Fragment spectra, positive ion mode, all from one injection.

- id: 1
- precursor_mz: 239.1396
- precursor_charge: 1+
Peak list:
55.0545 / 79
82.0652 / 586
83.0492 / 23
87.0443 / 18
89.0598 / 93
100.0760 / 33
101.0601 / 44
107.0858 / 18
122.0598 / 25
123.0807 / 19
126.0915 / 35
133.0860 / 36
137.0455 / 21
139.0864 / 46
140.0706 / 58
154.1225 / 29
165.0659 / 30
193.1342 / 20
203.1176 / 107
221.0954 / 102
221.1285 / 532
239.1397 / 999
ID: Ion formula C12H19N2O3+; adduct and structure open. It comes off at 1.3 min.
Assigned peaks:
239.1397 precursor
221.1285 C12H17N2O2+ loss of H2O
203.1176 C12H15N2O+ loss of 2 H2O
165.0659 C8H9N2O2+ loss of C4H10O
154.1225 C9H16NO+ loss of C3H3NO2
140.0706 C7H10NO2+ loss of C5H9NO
139.0864 C7H11N2O+ loss of C5H8O2
126.0915 C7H12NO+ loss of C5H7NO2
122.0598 C7H8NO+ loss of C5H11NO2
101.0601 C5H9O2+ loss of C7H10N2O
100.0760 C5H10NO+ loss of C7H9NO2
82.0652 C5H8N+ loss of C7H11NO3
55.0545 C4H7+ loss of C8H12N2O3

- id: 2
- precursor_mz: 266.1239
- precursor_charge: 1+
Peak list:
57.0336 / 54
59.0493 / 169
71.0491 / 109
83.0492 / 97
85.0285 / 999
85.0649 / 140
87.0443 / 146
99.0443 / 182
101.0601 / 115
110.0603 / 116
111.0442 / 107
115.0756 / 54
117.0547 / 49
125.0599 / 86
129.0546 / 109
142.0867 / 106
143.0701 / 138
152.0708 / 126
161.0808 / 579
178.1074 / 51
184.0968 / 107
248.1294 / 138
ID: Ion formula C10H20NO7+; adduct and structure open. It comes off at 2.4 min.
Assigned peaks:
184.0968 C9H14NO3+ loss of CH6O4
178.1074 C7H16NO4+ loss of C3H4O3
161.0808 C7H13O4+ loss of C3H7NO3
152.0708 C8H10NO2+ loss of C2H10O5
143.0701 C7H11O3+ loss of C3H9NO4
129.0546 C6H9O3+ loss of C4H11NO4
125.0599 C7H9O2+ loss of C3H11NO5
117.0547 C5H9O3+ loss of C5H11NO4
115.0756 C6H11O2+ loss of C4H9NO5
111.0442 C6H7O2+ loss of C4H13NO5
101.0601 C5H9O2+ loss of C5H11NO5
99.0443 C5H7O2+ loss of C5H13NO5
87.0443 C4H7O2+ loss of C6H13NO5
85.0649 C5H9O+ loss of C5H11NO6
85.0285 C4H5O2+ loss of C6H15NO5
83.0492 C5H7O+ loss of C5H13NO6
71.0491 C4H7O+ loss of C6H13NO6
59.0493 C3H7O+
57.0336 C3H5O+

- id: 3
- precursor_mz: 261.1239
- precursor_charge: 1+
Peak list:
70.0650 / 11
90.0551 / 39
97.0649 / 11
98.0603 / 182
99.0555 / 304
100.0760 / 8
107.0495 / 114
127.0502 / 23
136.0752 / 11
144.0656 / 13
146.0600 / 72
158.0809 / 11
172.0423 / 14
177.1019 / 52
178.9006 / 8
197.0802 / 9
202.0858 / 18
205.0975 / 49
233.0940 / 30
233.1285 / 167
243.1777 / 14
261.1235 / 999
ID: Ion formula C14H17N2O3+; adduct and structure open. Class: Carboxylic acids and derivatives. It comes off at 2.4 min.
Assigned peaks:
261.1235 precursor
233.1285 C13H17N2O2+ loss of CO
205.0975 C11H13N2O2+ loss of C3H4O
202.0858 C12H12NO2+ loss of C2H5NO
177.1019 C10H13N2O+ loss of C4H4O2
146.0600 C9H8NO+ loss of C5H9NO2
144.0656 C6H10NO3+ loss of C8H7N
127.0502 C5H7N2O2+ loss of C9H10O
107.0495 C7H7O+ loss of C7H10N2O2
99.0555 C4H7N2O+ loss of C10H10O2
98.0603 C5H8NO+ loss of C9H9NO2
90.0551 C3H8NO2+ loss of C11H9NO

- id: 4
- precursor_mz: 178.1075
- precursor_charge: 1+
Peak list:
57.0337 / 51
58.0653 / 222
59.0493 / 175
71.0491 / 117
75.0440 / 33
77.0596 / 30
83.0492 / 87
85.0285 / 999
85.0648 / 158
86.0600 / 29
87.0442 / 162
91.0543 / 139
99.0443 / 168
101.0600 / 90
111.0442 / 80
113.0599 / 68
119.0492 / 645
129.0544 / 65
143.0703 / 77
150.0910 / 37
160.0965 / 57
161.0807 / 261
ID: Ion formula C7H16NO4+; adduct and structure open. It comes off at 2.4 min.
Assigned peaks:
161.0807 C7H13O4+ loss of NH3
160.0965 C7H14NO3+ loss of H2O
143.0703 C7H11O3+ loss of H2O + NH3
129.0544 C6H9O3+ loss of CH7NO
113.0599 C6H9O2+ loss of CH7NO2
111.0442 C6H7O2+ loss of CH9NO2
101.0600 C5H9O2+ loss of C2H7NO2
99.0443 C5H7O2+ loss of C2H9NO2
87.0442 C4H7O2+ loss of C3H9NO2
85.0648 C5H9O+ loss of C2H7NO3
85.0285 C4H5O2+ loss of C3H11NO2
83.0492 C5H7O+ loss of C2H9NO3
71.0491 C4H7O+ loss of C3H9NO3
59.0493 C3H7O+ loss of C4H9NO3
57.0337 C3H5O+ loss of C4H11NO3

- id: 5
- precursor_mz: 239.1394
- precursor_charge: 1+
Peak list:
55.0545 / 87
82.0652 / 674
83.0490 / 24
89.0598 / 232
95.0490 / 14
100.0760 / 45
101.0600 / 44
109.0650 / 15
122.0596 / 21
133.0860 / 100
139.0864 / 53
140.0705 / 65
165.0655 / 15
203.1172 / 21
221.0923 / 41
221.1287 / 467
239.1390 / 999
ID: Ion formula C12H19N2O3+; adduct and structure open. It comes off at 2.4 min.
Assigned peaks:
239.1390 precursor
221.1287 C12H17N2O2+ loss of H2O
140.0705 C7H10NO2+ loss of C5H9NO
139.0864 C7H11N2O+ loss of C5H8O2
101.0600 C5H9O2+ loss of C7H10N2O
100.0760 C5H10NO+ loss of C7H9NO2
82.0652 C5H8N+ loss of C7H11NO3
55.0545 C4H7+ loss of C8H12N2O3

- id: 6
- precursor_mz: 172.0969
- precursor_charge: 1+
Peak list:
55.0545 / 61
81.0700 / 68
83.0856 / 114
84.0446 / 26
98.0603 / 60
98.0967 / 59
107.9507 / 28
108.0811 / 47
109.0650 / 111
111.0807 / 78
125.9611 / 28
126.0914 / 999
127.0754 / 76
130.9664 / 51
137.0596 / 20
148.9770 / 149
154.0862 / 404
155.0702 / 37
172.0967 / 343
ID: Ion formula C8H14NO3+; adduct and structure open. It comes off at 2.5 min.
Assigned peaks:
172.0967 precursor
154.0862 C8H12NO2+ loss of H2O
127.0754 C7H11O2+ loss of CH3NO
126.0914 C7H12NO+ loss of CH2O2
111.0807 C7H11O+ loss of CH3NO2
109.0650 C7H9O+ loss of CH5NO2
108.0811 C7H10N+ loss of CH2O2 + H2O
98.0967 C6H12N+ loss of C2H2O3
98.0603 C5H8NO+ loss of C3H6O2
83.0856 C6H11+ loss of C2H3NO3
81.0700 C6H9+ loss of C2H5NO3
55.0545 C4H7+ loss of C4H7NO3

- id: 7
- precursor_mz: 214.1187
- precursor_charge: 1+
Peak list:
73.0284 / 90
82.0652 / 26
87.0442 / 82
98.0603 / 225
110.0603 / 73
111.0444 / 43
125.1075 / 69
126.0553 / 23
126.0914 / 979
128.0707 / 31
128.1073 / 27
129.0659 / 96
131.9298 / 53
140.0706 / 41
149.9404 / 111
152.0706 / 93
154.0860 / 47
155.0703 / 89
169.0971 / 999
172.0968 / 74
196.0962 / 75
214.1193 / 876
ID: Likely formula C9H15N3O3 ([M+H]+, ion C9H16N3O3+). It comes off at 2.5 min.
Assigned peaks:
214.1193 precursor
172.0968 C8H14NO3+ loss of CH2N2
169.0971 C8H13N2O2+ loss of CH3NO
155.0703 C8H11O3+ loss of CH5N3
154.0860 C8H12NO2+ loss of CH4N2O
152.0706 C8H10NO2+ loss of CH6N2O
140.0706 C7H10NO2+ loss of C2H6N2O
129.0659 C5H9N2O2+ loss of C4H7NO
126.0914 C7H12NO+ loss of C2H4N2O2
125.1075 C7H13N2+ loss of C2H3NO3
111.0444 C6H7O2+ loss of C3H9N3O
110.0603 C6H8NO+ loss of C3H8N2O2
98.0603 C5H8NO+ loss of C4H8N2O2
87.0442 C4H7O2+ loss of C5H9N3O
73.0284 C3H5O2+ loss of C6H11N3O
Possible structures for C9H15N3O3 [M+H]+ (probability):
0.26 N'-[3-(2-oxopyrrolidin-1-yl)propyl]oxamide, NC(=O)C(=O)NCCCN1CCCC1=O
0.74 none of these

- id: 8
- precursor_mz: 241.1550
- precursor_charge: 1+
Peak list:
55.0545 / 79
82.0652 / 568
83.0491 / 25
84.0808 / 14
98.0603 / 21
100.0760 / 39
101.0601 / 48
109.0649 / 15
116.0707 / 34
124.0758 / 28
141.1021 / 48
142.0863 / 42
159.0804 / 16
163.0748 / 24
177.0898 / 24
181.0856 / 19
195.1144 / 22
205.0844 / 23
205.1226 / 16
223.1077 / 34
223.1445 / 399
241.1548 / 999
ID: Ion formula C12H21N2O3+; adduct and structure open. It comes off at 2.5 min.
Assigned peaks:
241.1548 precursor
223.1445 C12H19N2O2+ loss of H2O
163.0748 C10H11O2+ loss of C2H10N2O
142.0863 C7H12NO2+ loss of C5H9NO
141.1021 C7H13N2O+ loss of C5H8O2
124.0758 C7H10NO+ loss of C5H11NO2
116.0707 C5H10NO2+ loss of C7H11NO
101.0601 C5H9O2+ loss of C7H12N2O
100.0760 C5H10NO+ loss of C7H11NO2
83.0491 C5H7O+ loss of C7H14N2O2
82.0652 C5H8N+ loss of C7H13NO3
55.0545 C4H7+ loss of C8H14N2O3

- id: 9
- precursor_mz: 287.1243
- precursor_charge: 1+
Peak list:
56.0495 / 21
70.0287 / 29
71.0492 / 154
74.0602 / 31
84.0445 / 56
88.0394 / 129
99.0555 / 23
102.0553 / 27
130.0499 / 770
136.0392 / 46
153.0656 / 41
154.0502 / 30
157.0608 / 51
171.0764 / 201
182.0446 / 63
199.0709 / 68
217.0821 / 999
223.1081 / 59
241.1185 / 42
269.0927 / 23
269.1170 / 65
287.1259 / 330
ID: Ion formula C12H19N2O6+; adduct and structure open. Class: Carboxylic acids and derivatives. It comes off at 2.6 min.
Assigned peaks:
287.1259 precursor
241.1185 C11H17N2O4+ loss of CH2O2
223.1081 C11H15N2O3+ loss of CH2O2 + H2O
217.0821 C8H13N2O5+ loss of C4H6O
199.0709 C8H11N2O4+ loss of C4H8O2
182.0446 C8H8NO4+ loss of C4H11NO2
171.0764 C7H11N2O3+ loss of C5H8O3
157.0608 C6H9N2O3+ loss of C6H10O3
153.0656 C7H9N2O2+ loss of C5H10O4
136.0392 C7H6NO2+ loss of C5H13NO4
130.0499 C5H8NO3+ loss of C7H11NO3
88.0394 C3H6NO2+ loss of C9H13NO4
84.0445 C4H6NO+
71.0492 C4H7O+

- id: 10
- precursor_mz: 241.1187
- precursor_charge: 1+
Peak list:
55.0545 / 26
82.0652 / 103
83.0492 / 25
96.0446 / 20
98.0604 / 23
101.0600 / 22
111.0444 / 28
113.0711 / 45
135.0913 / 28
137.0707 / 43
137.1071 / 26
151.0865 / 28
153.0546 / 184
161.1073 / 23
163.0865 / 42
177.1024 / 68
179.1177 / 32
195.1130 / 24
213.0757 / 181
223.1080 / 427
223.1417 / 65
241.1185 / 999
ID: Ion formula C11H17N2O4+; adduct and structure open. It comes off at 2.6 min.
Assigned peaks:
241.1185 precursor
223.1080 C11H15N2O3+ loss of H2O
195.1130 C10H15N2O2+ loss of CH2O2
179.1177 C10H15N2O+ loss of CH2O3
177.1024 C10H13N2O+ loss of CH2O2 + H2O
163.0865 C9H11N2O+ loss of C2H6O3
161.1073 C10H13N2+ loss of CH4O4
153.0546 C8H9O3+ loss of C3H8N2O
151.0865 C8H11N2O+ loss of C3H6O3
137.1071 C8H13N2+ loss of C3H4O4
137.0707 C7H9N2O+ loss of C4H8O3
135.0913 C8H11N2+ loss of C3H6O4
113.0711 C5H9N2O+ loss of C6H8O3
111.0444 C6H7O2+ loss of C5H10N2O2
101.0600 C5H9O2+ loss of C6H8N2O2
98.0604 C5H8NO+ loss of C6H9NO3
96.0446 C5H6NO+ loss of C6H11NO3
83.0492 C5H7O+ loss of C6H10N2O3
82.0652 C5H8N+ loss of C6H9NO4
55.0545 C4H7+ loss of C7H10N2O4

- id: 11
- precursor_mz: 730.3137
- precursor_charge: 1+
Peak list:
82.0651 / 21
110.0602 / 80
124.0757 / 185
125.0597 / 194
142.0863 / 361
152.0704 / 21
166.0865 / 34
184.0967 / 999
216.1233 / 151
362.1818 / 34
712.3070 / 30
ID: Ion formula C30H52NO19+; adduct and structure open. Class: Organooxygen compounds. It comes off at 2.7 min.
Assigned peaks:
216.1233 C10H18NO4+
184.0967 C9H14NO3+
142.0863 C7H12NO2+
125.0597 C7H9O2+
124.0757 C7H10NO+
110.0602 C6H8NO+

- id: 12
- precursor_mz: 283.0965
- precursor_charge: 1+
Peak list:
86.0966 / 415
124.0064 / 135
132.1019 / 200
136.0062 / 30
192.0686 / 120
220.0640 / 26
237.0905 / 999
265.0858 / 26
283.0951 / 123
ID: Likely formula C9H18N2O6S ([M+H]+, ion C9H19N2O6S+). Class: Carboxylic acids and derivatives. It comes off at 2.7 min.
Assigned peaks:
283.0951 precursor
237.0905 C8H17N2O4S+ loss of CH2O2
192.0686 C7H14NO3S+ loss of C2H5NO3
132.1019 C6H14NO2+ loss of C3H5NO4S
124.0064 C2H6NO3S+ loss of C7H13NO3
86.0966 C5H12N+ loss of C4H7NO6S
Possible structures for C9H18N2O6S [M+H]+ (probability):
0.13 CC(C)CC(NC(=O)C(N)CS(=O)(=O)O)C(=O)O (in silico)
0.09 2-[(2-amino-3-sulfopropanoyl)amino]-3-methylpentanoic acid, CCC(C)C(NC(=O)C(N)CS(=O)(=O)O)C(=O)O
0.78 none of these

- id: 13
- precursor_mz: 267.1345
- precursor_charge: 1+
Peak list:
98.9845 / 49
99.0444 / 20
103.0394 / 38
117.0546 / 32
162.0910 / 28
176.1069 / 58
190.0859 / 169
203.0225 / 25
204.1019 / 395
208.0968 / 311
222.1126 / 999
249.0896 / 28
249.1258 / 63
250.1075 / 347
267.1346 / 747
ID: Ion formula C13H19N2O4+; adduct and structure open. It comes off at 2.8 min.
Assigned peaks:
267.1346 precursor
250.1075 C13H16NO4+ loss of NH3
222.1126 C12H16NO3+ loss of CH3NO
208.0968 C11H14NO3+ loss of C2H5NO
204.1019 C12H14NO2+ loss of CH5NO2
190.0859 C11H12NO2+ loss of C2H7NO2
176.1069 C11H14NO+ loss of C2H5NO3

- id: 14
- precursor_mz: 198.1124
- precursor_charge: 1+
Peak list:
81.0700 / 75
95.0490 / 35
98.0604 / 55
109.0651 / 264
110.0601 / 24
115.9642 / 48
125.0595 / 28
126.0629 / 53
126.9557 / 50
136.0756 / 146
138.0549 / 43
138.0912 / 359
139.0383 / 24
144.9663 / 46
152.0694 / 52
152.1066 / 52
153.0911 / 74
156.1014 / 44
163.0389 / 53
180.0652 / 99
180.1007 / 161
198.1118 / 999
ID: Ion formula C10H16NO3+; adduct and structure open. Possibly formed in the source. It comes off at 2.9 min.
Assigned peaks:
198.1118 precursor
156.1014 C8H14NO2+ loss of C2H2O
153.0911 C9H13O2+ loss of CH3NO
152.1066 C9H14NO+ loss of CH2O2
139.0383 C7H7O3+ loss of C3H9N
138.0912 C8H12NO+ loss of C2H4O2
138.0549 C7H8NO2+ loss of C3H8O
136.0756 C8H10NO+ loss of C2H6O2
125.0595 C7H9O2+ loss of C3H7NO
110.0601 C6H8NO+ loss of C4H8O2
109.0651 C7H9O+ loss of C3H7NO2
98.0604 C5H8NO+ loss of C5H8O2
95.0490 C6H7O+ loss of C4H9NO2
81.0700 C6H9+ loss of C4H7NO3

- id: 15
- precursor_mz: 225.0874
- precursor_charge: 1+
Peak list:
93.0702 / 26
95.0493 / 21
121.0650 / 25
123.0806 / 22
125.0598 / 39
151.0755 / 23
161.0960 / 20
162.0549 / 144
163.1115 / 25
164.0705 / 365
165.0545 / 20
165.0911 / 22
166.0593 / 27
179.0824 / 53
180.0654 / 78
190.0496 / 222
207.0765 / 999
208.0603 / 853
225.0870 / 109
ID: Ion formula C10H13N2O4+; adduct and structure open. It comes off at 3.0 min.
Assigned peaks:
225.0870 precursor
208.0603 C10H10NO4+ loss of NH3
207.0765 C10H11N2O3+ loss of H2O
190.0496 C10H8NO3+ loss of H2O + NH3
180.0654 C9H10NO3+ loss of CH3NO
179.0824 C9H11N2O2+ loss of CH2O2
164.0705 C9H10NO2+ loss of CH3NO2
162.0549 C9H8NO2+ loss of CH5NO2

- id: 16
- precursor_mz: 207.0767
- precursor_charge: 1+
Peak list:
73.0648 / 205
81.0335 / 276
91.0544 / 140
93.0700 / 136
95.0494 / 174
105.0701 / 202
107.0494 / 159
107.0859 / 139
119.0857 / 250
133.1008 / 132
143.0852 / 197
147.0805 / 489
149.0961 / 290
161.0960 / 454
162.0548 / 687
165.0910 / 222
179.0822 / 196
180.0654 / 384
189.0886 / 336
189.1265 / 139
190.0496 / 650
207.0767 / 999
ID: Ion formula C10H11N2O3+; adduct and structure open. It comes off at 3.0 min.
Assigned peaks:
207.0767 precursor
190.0496 C10H8NO3+ loss of NH3
180.0654 C9H10NO3+ loss of HCN
179.0822 C9H11N2O2+ loss of CO
162.0548 C9H8NO2+ loss of CH3NO
119.0857 C9H11+ loss of CN2O3
107.0859 C8H11+ loss of C2N2O3
107.0494 C7H7O+ loss of C3H4N2O2
105.0701 C8H9+ loss of C2H2N2O3
95.0494 C6H7O+ loss of C4H4N2O2
93.0700 C7H9+ loss of C3H2N2O3
91.0544 C7H7+ loss of C3H4N2O3
81.0335 C5H5O+ loss of C5H6N2O2

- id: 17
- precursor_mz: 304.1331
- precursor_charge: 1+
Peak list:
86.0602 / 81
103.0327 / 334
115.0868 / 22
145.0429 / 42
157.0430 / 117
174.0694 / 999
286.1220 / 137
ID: Likely formula C12H21N3O4S ([M+H]+, ion C12H22N3O4S+). It comes off at 3.0 min.
Assigned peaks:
286.1220 C12H20N3O3S+ loss of H2O
174.0694 C6H12N3OS+ loss of C6H10O3
157.0430 C6H9N2OS+ loss of C6H13NO3
145.0429 C5H9N2OS+ loss of C7H13NO3
103.0327 C3H7N2S+
86.0602 C4H8NO+

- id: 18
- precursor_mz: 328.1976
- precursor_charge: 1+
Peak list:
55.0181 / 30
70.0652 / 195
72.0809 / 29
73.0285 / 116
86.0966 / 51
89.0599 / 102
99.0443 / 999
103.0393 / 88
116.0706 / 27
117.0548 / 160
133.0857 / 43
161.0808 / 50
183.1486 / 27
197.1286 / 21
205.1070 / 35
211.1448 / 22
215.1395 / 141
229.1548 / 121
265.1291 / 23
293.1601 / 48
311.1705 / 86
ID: Likely formula C13H26O8 ([M+NH4]+, ion C13H30NO8+). It comes off at 3.1 min.
Assigned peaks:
311.1705 C13H27O8+ loss of NH3
293.1601 C13H25O7+ loss of H2O + NH3
161.0808 C7H13O4+ loss of C6H17NO4
133.0857 C6H13O3+ loss of C7H17NO5
117.0548 C5H9O3+
103.0393 C4H7O3+
99.0443 C5H7O2+
89.0599 C4H9O2+
73.0285 C3H5O2+
Possible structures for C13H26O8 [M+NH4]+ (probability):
0.18 O=C(O)CCOCCOCCOCCOCCOCCO
0.14 O=C(CCOCCOCCOCCOCCO)OCCO (in silico)
0.03 O=C(CCOCCO)OCCOCCOCCOCCO (in silico)
0.65 none of these

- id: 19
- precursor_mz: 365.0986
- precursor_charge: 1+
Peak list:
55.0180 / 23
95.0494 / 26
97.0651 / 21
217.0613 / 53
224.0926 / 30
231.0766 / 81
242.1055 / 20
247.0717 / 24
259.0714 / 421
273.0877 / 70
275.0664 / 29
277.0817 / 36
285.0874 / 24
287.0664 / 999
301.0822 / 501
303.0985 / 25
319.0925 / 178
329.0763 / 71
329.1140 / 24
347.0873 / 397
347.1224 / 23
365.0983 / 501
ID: Likely formula C16H16N2O8 ([M+H]+, ion C16H17N2O8+). It comes off at 3.1 min.
Assigned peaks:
365.0983 precursor
347.0873 C16H15N2O7+ loss of H2O
329.0763 C16H13N2O6+ loss of 2 H2O
319.0925 C15H15N2O6+ loss of CH2O2
301.0822 C15H13N2O5+ loss of CH2O2 + H2O
287.0664 C14H11N2O5+ loss of C2H6O3
273.0877 C14H13N2O4+ loss of C2H4O4
259.0714 C13H11N2O4+ loss of C3H6O4
231.0766 C12H11N2O3+ loss of C4H6O5
217.0613 C11H9N2O3+ loss of C5H8O5

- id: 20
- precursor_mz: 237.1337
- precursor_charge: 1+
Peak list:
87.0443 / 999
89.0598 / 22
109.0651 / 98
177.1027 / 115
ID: Likely formula C10H20O6 ([M+H]+, ion C10H21O6+). It comes off at 3.1 min.
Assigned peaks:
109.0651 C7H9O+ loss of C3H12O5
87.0443 C4H7O2+ loss of C6H14O4
Possible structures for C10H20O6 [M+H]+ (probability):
0.13 2-[2-[2-(2-hydroxyethoxy)ethoxy]ethoxy]ethyl acetate, CC(=O)OCCOCCOCCOCCO (in silico)
0.87 none of these

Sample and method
Study organism: Cyanobacteria
Acquired on: Q Exactive
Preparation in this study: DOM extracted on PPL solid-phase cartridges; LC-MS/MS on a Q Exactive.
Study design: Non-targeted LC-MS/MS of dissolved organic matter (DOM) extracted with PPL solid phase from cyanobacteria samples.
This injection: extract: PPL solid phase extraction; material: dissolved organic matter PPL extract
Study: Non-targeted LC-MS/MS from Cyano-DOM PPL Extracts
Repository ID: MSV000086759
